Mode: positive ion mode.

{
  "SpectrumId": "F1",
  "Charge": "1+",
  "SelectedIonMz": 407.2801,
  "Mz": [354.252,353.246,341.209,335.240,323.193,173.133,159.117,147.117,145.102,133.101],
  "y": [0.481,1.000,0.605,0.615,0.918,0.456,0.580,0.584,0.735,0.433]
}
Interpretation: Ion C24H39O5+, likely [M+H]+ of C24H38O5; structure open. Confidence 0.91. Eluted at 319 s.
Assigned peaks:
- 353.246 C24H33O2+
- 341.209 C22H29O3+
- 335.240 C24H31O+
- 173.133 C13H17+
- 159.117 C12H15+
- 147.117 C11H15+
- 145.102 C11H13+
- 133.101 C10H13+

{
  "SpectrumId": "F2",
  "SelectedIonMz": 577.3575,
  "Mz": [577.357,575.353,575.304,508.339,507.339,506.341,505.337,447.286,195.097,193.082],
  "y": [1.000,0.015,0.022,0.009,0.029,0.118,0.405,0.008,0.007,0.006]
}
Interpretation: Not annotated. Eluted at 325 s.

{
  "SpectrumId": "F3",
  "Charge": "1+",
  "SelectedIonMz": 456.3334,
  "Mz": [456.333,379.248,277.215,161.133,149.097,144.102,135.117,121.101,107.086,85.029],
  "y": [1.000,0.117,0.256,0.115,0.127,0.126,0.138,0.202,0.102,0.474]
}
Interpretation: Level 3: CAR 18:2;O2 | C25H45NO6 | [M+H]+. Eluted at 332 s.
Assigned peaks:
- 456.333 C25H46NO6+ (precursor)
- 379.248 C22H35O5+
- 277.215 C18H29O2+
- 161.133 C12H17+
- 149.097 C10H13O+
- 144.102 C7H14NO2+
- 135.117 C10H15+
- 121.101 C9H13+
- 107.086 C8H11+
- 85.029 C4H5O2+

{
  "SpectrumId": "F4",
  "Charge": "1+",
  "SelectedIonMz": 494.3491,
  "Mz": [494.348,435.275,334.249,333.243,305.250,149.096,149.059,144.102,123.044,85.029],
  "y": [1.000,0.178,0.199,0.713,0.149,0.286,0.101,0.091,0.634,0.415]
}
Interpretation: Fragments are those of a acylcarnitine. Mass fits CAR 21:4;O2, C28H47NO6, as [M+H]+. Eluted at 333 s.
Assigned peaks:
- 494.348 C28H48NO6+ (precursor)
- 435.275 C25H39O6+
- 333.243 C21H33O3+
- 305.250 C20H33O2+
- 149.096 C10H13O+
- 149.059 C9H9O2+
- 144.102 C7H14NO2+
- 123.044 C7H7O2+
- 85.029 C4H5O2+

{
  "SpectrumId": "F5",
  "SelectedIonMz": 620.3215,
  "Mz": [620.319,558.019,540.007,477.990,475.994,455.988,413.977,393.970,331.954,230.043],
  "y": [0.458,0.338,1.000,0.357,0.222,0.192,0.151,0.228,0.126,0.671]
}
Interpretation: No confident match or formula. Eluted at 334 s.

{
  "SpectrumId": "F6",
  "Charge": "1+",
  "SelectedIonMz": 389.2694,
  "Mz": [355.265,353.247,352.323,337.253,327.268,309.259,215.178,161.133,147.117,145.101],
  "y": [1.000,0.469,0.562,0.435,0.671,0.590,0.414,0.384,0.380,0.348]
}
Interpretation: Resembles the [M+H]+ spectrum of methyl (3alpha)-3-hydroxy-12-oxocholan-24-oate (COC(=O)CCC(C)C1CCC2C3CCC4CC(O)CCC4(C)C3CC(=O)C12C, m/z 405.2999); the precursor differs by -CH4. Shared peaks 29, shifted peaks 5. So [M+H]+ of C24H36O4. The scaffold is a hypothesis. Eluted at 334 s.
Assigned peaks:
- 353.247 C24H33O2+
- 327.268 C23H35O+
- 309.259 C23H33+
- 215.178 C16H23+
- 161.133 C12H17+
- 147.117 C11H15+
- 145.101 C11H13+

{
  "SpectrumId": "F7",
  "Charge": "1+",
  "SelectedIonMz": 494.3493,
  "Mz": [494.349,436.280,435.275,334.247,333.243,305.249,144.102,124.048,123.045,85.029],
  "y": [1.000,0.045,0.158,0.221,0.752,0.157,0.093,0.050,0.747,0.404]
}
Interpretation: CAR 21:4;O2, C28H47NO6, [M+H]+; acylcarnitine by its class-specific fragments. Eluted at 337 s.
Assigned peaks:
- 494.349 C28H48NO6+ (precursor)
- 435.275 C25H39O6+
- 333.243 C21H33O3+
- 305.249 C20H33O2+
- 144.102 C7H14NO2+
- 123.045 C7H7O2+
- 85.029 C4H5O2+

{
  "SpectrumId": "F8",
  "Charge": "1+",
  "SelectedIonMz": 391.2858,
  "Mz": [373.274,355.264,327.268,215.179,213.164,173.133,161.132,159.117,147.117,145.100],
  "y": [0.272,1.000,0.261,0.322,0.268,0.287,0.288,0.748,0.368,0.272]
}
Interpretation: Ion C24H39O4+, likely [M+H]+ of C24H38O4; structure open. Confidence 0.79. Eluted at 337 s.
Candidates, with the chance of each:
- CC(CCC(=O)O)C1CCC2C3CC(=O)C4CC(O)CCC4(C)C3CCC12C as [M+H]+ 16%
- 3beta,7beta-Dihydroxychol-5-en-24-oic Acid, CC(CCC(=O)O)C1CCC2C3C(O)C=C4CC(O)CCC4(C)C3CCC12C as [M+H]+ 6%
- Muricholic acid, CC(CCC(=O)O)C1CCC2C3C(O)C(O)C4CC(O)CCC4(C)C3CCC12C as [M+H-H2O]+ 4%
- 12alpha-hydroxy-3-oxo-5beta-cholan-24-oate, CC(CCC(=O)O)C1CCC2C3CCC4CC(=O)CCC4(C)C3CC(O)C12C as [M+H]+ 4%
- none of these 70%
Assigned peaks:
- 373.274 C24H37O3+
- 355.264 C24H35O2+
- 327.268 C23H35O+
- 215.179 C16H23+
- 213.164 C16H21+
- 173.133 C13H17+
- 161.132 C12H17+
- 159.117 C12H15+
- 147.117 C11H15+
- 145.100 C11H13+

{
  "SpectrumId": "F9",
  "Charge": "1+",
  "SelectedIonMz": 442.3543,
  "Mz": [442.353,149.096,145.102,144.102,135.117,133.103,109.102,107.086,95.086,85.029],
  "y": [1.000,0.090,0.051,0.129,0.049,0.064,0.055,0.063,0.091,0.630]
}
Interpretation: CAR 18:1;O, C25H47NO5, [M+H]+; acylcarnitine by its class-specific fragments. Only the carbons, unsaturation and extra oxygens of the chain are known. Eluted at 339 s.
Assigned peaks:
- 442.353 C25H48NO5+ (precursor)
- 149.096 C10H13O+
- 145.102 C11H13+
- 144.102 C7H14NO2+
- 135.117 C10H15+
- 133.103 C10H13+
- 109.102 C8H13+
- 107.086 C8H11+
- 95.086 C7H11+
- 85.029 C4H5O2+

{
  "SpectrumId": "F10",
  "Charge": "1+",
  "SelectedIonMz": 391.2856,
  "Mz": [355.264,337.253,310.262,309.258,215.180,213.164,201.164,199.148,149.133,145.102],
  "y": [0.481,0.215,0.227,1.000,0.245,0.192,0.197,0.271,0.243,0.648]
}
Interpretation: [M+H]+, C24H38O4, CC(CCC(=O)O)C1CCC2C3CCC4CC(O)CCC4(C)C3CC(=O)C12C, 12-Ketolithocholic acid [level 2]. Eluted at 345 s.
Assigned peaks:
- 355.264 C24H35O2+
- 337.253 C24H33O+
- 309.258 C23H33+
- 215.180 C16H23+
- 213.164 C16H21+
- 201.164 C15H21+
- 199.148 C15H19+
- 149.133 C11H17+
- 145.102 C11H13+

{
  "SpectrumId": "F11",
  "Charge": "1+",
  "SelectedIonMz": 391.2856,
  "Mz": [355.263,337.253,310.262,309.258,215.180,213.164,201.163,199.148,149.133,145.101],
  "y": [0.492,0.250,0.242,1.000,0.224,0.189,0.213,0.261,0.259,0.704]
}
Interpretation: Level 2: 12-Ketolithocholic acid | C24H38O4 | [M+H]+ | C12CC(=O)C3(C)C(C(C)CCC(=O)O)CCC3C1CCC1CC(O)CCC12C. Eluted at 347 s.
Assigned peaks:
- 355.263 C24H35O2+
- 337.253 C24H33O+
- 309.258 C23H33+
- 215.180 C16H23+
- 213.164 C16H21+
- 201.163 C15H21+
- 199.148 C15H19+
- 149.133 C11H17+
- 145.101 C11H13+

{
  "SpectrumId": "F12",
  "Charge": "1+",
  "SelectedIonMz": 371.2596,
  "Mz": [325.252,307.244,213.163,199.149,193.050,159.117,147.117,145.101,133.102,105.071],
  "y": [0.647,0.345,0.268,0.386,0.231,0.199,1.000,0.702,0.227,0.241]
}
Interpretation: The ion is C24H35O3+. Confidence 1.00. Eluted at 349 s.
Assigned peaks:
- 325.252 C23H33O+
- 307.244 C23H31+
- 213.163 C16H21+
- 199.149 C15H19+
- 159.117 C12H15+
- 147.117 C11H15+
- 145.101 C11H13+
- 133.102 C10H13+
- 105.071 C8H9+

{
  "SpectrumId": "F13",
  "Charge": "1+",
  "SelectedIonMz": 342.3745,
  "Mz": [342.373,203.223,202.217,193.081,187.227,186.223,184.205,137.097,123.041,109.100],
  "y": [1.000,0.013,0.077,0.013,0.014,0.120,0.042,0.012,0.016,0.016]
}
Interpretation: Ion C22H48NO+, likely [M]+ of C22H48NO; structure open. Confidence 0.91. Eluted at 358 s.
Candidates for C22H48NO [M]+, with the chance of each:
- CCCCCCCCCC[N+](C)(C)CCCCCCCCCCO (in silico) 21%
- none of these 79%
Assigned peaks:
- 342.373 C22H48NO+ (precursor)
- 202.217 C12H28NO+
- 186.223 C12H28N+
- 184.205 C12H26N+
- 109.100 C8H13+

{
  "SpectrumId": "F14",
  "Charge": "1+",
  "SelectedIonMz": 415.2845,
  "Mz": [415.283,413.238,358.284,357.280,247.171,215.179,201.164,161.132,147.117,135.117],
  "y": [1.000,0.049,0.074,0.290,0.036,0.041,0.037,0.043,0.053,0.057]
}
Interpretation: ChenoDeoxyCholic acid, CC(CCC(=O)O)C1CCC2C3C(O)CC4CC(O)CCC4(C)C3CCC12C or a close isomer (C24H40O4, [M+Na]+). Confidence 0.95. Eluted at 363 s.
Candidates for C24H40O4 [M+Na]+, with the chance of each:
- Deoxycholic acid, CC(CCC(=O)O)C1CCC2C3CCC4CC(O)CCC4(C)C3CC(O)C12C 30%
- ChenoDeoxyCholic acid, CC(CCC(=O)O)C1CCC2C3C(O)CC4CC(O)CCC4(C)C3CCC12C 6%
- CC(CCC(=O)O)C1CCC2C3CCC4CC(O)CCC4(C)C3C(O)CC12C 5%
- Hyodeoxycholic acid, CC(CCC(=O)O)C1CCC2C3CC(O)C4CC(O)CCC4(C)C3CCC12C 3%
- none of these 56%
Assigned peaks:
- 415.283 C24H40NaO4+ (precursor)
- 247.171 C16H23O2+
- 201.164 C15H21+
- 161.132 C12H17+
- 147.117 C11H15+
- 135.117 C10H15+

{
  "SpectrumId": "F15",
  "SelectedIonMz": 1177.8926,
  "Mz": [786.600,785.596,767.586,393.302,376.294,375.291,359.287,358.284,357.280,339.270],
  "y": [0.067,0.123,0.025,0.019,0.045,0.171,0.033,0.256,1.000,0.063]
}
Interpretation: No annotation. Eluted at 366 s.

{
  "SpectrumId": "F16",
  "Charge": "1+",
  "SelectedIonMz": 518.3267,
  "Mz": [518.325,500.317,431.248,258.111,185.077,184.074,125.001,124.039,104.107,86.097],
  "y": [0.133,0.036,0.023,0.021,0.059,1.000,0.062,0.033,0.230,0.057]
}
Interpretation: lysophosphatidylcholine; LPC 18:3; C26H48NO7P; [M+H]+. Eluted at 367 s.
Assigned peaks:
- 518.325 C26H49NO7P+ (precursor)
- 125.001 C2H6O4P+
- 104.107 C5H14NO+
- 86.097 C5H12N+

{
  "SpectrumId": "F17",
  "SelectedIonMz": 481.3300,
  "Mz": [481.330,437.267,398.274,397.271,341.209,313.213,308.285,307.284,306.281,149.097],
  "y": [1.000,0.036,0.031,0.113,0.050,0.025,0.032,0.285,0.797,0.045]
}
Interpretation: Not annotated. Eluted at 369 s.

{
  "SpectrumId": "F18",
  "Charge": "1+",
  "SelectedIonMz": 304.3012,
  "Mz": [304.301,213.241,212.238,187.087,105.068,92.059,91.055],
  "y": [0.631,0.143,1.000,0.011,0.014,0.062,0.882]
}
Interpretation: Benzododecinium, CCCCCCCCCCCC[N+](C)(C)Cc1ccccc1 or a close isomer (C21H38N, [M]+). Confidence 0.97. Eluted at 381 s.
Candidates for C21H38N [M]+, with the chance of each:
- Benzododecinium, CCCCCCCCCCCC[N+](C)(C)Cc1ccccc1 97%
- none of these 3%
Assigned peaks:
- 304.301 C21H38N+ (precursor)
- 212.238 C14H30N+
- 91.055 C7H7+

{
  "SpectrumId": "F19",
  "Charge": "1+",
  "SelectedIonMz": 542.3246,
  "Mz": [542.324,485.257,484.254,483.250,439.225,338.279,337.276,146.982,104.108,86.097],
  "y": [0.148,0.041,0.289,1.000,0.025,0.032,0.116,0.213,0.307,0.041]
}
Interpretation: Ion C26H50NNaO7P+, likely [M+Na]+ of C26H50NO7P; structure open. Confidence 0.99. Eluted at 385 s.
Assigned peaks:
- 542.324 C26H50NNaO7P+ (precursor)
- 483.250 C23H41NaO7P+
- 337.276 C21H37O3+
- 146.982 C2H5NaO4P+
- 104.108 C5H14NO+
- 86.097 C5H12N+

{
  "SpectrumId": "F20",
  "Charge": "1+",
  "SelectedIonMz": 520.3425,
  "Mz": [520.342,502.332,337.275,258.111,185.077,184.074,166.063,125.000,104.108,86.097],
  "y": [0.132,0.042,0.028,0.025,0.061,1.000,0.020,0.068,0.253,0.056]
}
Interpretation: [M+H]+ of LPC 18:2, C26H50NO7P (rule-based lipid annotation). Eluted at 386 s.
Assigned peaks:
- 520.342 C26H51NO7P+ (precursor)
- 502.332 C26H49NO6P+
- 125.000 C2H6O4P+
- 104.108 C5H14NO+
- 86.097 C5H12N+

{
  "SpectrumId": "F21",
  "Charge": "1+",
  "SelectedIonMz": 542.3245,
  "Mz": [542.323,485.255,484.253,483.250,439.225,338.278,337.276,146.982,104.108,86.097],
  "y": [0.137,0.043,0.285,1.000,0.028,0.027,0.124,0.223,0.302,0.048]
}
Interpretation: Ion C26H50NNaO7P+, likely [M+Na]+ of C26H50NO7P; structure open. Confidence 0.99. Eluted at 386 s.
Assigned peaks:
- 542.323 C26H50NNaO7P+ (precursor)
- 483.250 C23H41NaO7P+
- 146.982 C2H5NaO4P+
- 104.108 C5H14NO+
- 86.097 C5H12N+

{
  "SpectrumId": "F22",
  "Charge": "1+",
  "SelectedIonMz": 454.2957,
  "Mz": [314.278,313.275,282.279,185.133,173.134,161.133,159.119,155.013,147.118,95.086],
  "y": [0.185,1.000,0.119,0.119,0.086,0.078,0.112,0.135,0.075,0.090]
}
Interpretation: [M+H]+ of LPE 16:0, C21H44NO7P (rule-based lipid annotation). Eluted at 393 s.
Assigned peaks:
- 313.275 C19H37O3+
- 282.279 C18H36NO+
- 185.133 C14H17+
- 173.134 C13H17+
- 161.133 C12H17+
- 147.118 C11H15+
- 95.086 C7H11+

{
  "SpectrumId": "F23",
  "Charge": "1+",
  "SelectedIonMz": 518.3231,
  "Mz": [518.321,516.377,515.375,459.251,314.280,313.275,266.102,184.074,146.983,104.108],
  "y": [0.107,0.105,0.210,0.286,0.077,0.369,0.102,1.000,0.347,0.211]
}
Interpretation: The ion is C24H50NNaO7P+. Class: Glycerophospholipids. Confidence 1.00. Eluted at 393 s.
Assigned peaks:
- 518.321 C24H50NNaO7P+ (precursor)
- 459.251 C21H41NaO7P+
- 313.275 C19H37O3+
- 104.108 C5H14NO+

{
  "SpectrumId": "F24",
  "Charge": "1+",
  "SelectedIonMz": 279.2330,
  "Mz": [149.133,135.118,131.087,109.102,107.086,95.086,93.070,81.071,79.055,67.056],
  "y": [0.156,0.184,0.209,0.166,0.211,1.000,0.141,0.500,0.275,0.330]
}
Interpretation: The ion is C18H31O2+. Confidence 1.00. Eluted at 396 s.
Assigned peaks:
- 149.133 C11H17+
- 135.118 C10H15+
- 131.087 C10H11+
- 109.102 C8H13+
- 107.086 C8H11+
- 95.086 C7H11+
- 93.070 C7H9+
- 81.071 C6H9+
- 79.055 C6H7+
- 67.056 C5H7+

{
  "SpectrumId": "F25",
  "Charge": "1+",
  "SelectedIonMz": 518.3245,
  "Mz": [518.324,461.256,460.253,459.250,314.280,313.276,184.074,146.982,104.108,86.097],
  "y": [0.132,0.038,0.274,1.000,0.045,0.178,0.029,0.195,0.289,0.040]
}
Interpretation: Level 3: C24H50NO7P | [M+Na]+ | LPC 16:0 or isomer. Branching and the place of the chain on the backbone are not determined. Eluted at 398 s.
Assigned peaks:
- 518.324 C24H50NNaO7P+ (precursor)
- 459.250 C21H41NaO7P+
- 313.276 C19H37O3+
- 146.982 C2H5NaO4P+
- 104.108 C5H14NO+
- 86.097 C5H12N+

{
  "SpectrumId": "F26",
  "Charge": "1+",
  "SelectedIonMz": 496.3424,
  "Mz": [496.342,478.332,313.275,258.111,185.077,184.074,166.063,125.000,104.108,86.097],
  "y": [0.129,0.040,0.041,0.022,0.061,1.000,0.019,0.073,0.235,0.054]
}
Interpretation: Fragments are those of a lysophosphatidylcholine. Mass fits LPC 16:0, C24H50NO7P, as [M+H]+. Eluted at 399 s.
Assigned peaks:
- 496.342 C24H51NO7P+ (precursor)
- 313.275 C19H37O3+
- 125.000 C2H6O4P+
- 104.108 C5H14NO+
- 86.097 C5H12N+

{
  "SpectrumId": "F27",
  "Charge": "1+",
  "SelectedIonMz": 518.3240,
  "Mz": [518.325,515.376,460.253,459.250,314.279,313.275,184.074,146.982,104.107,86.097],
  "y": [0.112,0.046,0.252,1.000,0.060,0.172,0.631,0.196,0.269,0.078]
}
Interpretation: Tentative: LPC 16:0 (C24H50NO7P, [M+Na]+). Eluted at 399 s.
Assigned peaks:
- 518.325 C24H50NNaO7P+ (precursor)
- 459.250 C21H41NaO7P+
- 313.275 C19H37O3+
- 146.982 C2H5NaO4P+
- 104.107 C5H14NO+
- 86.097 C5H12N+

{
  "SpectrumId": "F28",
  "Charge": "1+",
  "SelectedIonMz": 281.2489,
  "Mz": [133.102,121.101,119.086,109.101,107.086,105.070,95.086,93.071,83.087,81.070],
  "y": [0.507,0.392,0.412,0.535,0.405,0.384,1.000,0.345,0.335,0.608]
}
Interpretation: The ion is C18H33O2+. Confidence 1.00. Eluted at 404 s.
Assigned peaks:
- 133.102 C10H13+
- 121.101 C9H13+
- 119.086 C9H11+
- 109.101 C8H13+
- 107.086 C8H11+
- 105.070 C8H9+
- 95.086 C7H11+
- 93.071 C7H9+
- 83.087 C6H11+
- 81.070 C6H9+

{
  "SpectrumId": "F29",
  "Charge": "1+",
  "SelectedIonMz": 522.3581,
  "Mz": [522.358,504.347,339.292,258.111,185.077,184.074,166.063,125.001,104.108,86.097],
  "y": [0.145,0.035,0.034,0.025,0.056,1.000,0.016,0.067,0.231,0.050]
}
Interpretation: lysophosphatidylcholine; LPC 18:1; C26H52NO7P; [M+H]+. Eluted at 409 s.
Assigned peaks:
- 522.358 C26H53NO7P+ (precursor)
- 125.001 C2H6O4P+
- 104.108 C5H14NO+
- 86.097 C5H12N+

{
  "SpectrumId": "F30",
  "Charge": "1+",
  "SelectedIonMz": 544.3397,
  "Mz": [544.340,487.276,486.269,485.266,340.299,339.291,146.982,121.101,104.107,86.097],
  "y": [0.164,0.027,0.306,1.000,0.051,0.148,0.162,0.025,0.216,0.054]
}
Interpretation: Ion C26H52NNaO7P+, likely [M+Na]+ of C26H52NO7P; structure open. Class: Glycerophospholipids. Confidence 0.97. Eluted at 409 s.
Assigned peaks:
- 544.340 C26H52NNaO7P+ (precursor)
- 485.266 C23H43NaO7P+
- 339.291 C21H39O3+
- 146.982 C2H5NaO4P+
- 104.107 C5H14NO+
- 86.097 C5H12N+

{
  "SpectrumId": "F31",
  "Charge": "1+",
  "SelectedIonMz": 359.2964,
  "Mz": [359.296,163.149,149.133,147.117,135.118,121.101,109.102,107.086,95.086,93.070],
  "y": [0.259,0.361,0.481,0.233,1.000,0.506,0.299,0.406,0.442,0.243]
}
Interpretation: The ion is C24H39O2+. Confidence 1.00. Eluted at 419 s.
Assigned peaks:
- 359.296 C24H39O2+ (precursor)
- 163.149 C12H19+
- 149.133 C11H17+
- 147.117 C11H15+
- 135.118 C10H15+
- 121.101 C9H13+
- 109.102 C8H13+
- 107.086 C8H11+
- 95.086 C7H11+
- 93.070 C7H9+

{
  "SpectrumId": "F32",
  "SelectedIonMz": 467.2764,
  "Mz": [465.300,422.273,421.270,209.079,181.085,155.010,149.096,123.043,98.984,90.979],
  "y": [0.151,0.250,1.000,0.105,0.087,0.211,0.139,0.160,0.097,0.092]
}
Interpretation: Unknown. Eluted at 420 s.

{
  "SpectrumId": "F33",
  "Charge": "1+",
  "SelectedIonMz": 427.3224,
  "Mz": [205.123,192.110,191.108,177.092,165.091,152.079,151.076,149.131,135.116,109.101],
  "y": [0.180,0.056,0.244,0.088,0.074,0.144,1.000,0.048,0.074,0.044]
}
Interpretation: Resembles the [M+H]+ spectrum of a known compound (CC(C)=CCCC(C)=CCCC(C)=CCC=C(C)CCc1cc(O)cc(O)c1O, m/z 399.2894); the precursor differs by +C2H4. (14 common, 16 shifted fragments) Formula C28H42O3, [M+H]+. The formula is firmer than the structure. Eluted at 431 s.
Assigned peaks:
- 205.123 C13H17O2+
- 191.108 C12H15O2+
- 177.092 C11H13O2+
- 165.091 C10H13O2+
- 151.076 C9H11O2+
- 149.131 C11H17+
- 135.116 C10H15+
- 109.101 C8H13+

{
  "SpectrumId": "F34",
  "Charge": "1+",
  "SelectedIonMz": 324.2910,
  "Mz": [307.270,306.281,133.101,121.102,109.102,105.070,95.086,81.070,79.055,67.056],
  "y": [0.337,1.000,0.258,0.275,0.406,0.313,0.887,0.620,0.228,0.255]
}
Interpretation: Ion formula probably C20H38NO2+. Confidence 0.80. Eluted at 432 s.
Assigned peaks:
- 306.281 C20H36NO+
- 133.101 C10H13+
- 121.102 C9H13+
- 109.102 C8H13+
- 105.070 C8H9+
- 95.086 C7H11+
- 81.070 C6H9+
- 79.055 C6H7+
- 67.056 C5H7+

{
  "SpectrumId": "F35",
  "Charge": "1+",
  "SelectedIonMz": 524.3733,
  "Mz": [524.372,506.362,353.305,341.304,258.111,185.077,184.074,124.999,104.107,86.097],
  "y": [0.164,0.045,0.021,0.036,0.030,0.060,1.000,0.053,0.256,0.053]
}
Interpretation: Lipid: LPC 18:0 (C26H54NO7P, [M+H]+). Eluted at 438 s.
Assigned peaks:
- 524.372 C26H55NO7P+ (precursor)
- 506.362 C26H53NO6P+
- 184.074 C5H15NO4P+
- 124.999 C2H6O4P+
- 104.107 C5H14NO+
- 86.097 C5H12N+

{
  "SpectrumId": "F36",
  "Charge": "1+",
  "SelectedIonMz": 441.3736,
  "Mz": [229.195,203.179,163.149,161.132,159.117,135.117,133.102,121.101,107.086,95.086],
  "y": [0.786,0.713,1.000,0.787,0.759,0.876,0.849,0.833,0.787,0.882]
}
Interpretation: The ion is C30H49O2+. Confidence 1.00. Eluted at 445 s.
Assigned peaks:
- 229.195 C17H25+
- 203.179 C15H23+
- 163.149 C12H19+
- 161.132 C12H17+
- 159.117 C12H15+
- 135.117 C10H15+
- 133.102 C10H13+
- 121.101 C9H13+
- 107.086 C8H11+
- 95.086 C7H11+

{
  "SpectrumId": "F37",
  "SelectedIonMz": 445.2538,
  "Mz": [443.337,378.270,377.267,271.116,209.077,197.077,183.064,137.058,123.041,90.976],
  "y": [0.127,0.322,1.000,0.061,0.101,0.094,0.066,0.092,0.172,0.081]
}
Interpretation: Unassigned. Eluted at 454 s.

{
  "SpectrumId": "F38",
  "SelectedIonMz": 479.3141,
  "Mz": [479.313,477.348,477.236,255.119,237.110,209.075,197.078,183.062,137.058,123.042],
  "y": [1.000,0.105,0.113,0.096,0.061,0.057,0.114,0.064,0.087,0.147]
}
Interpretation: Not annotated. Eluted at 455 s.

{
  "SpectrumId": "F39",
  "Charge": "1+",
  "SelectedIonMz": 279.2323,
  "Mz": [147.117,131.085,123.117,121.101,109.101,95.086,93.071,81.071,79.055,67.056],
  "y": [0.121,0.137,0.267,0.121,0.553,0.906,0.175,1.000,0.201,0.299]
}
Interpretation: The ion is C18H31O2+. Confidence 1.00. Eluted at 459 s.
Assigned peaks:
- 147.117 C11H15+
- 131.085 C10H11+
- 123.117 C9H15+
- 121.101 C9H13+
- 109.101 C8H13+
- 95.086 C7H11+
- 93.071 C7H9+
- 81.071 C6H9+
- 79.055 C6H7+
- 67.056 C5H7+

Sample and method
Source: Mus musculus
Mass spectrometer: maXis
Preparation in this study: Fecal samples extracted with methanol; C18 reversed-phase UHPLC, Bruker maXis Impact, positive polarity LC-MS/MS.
This injection: method: C18 RP-UHPLC, positive mode, maXis Impact; extract: methanol; material: feces
Dataset: SEED Mouse Fecal
MassIVE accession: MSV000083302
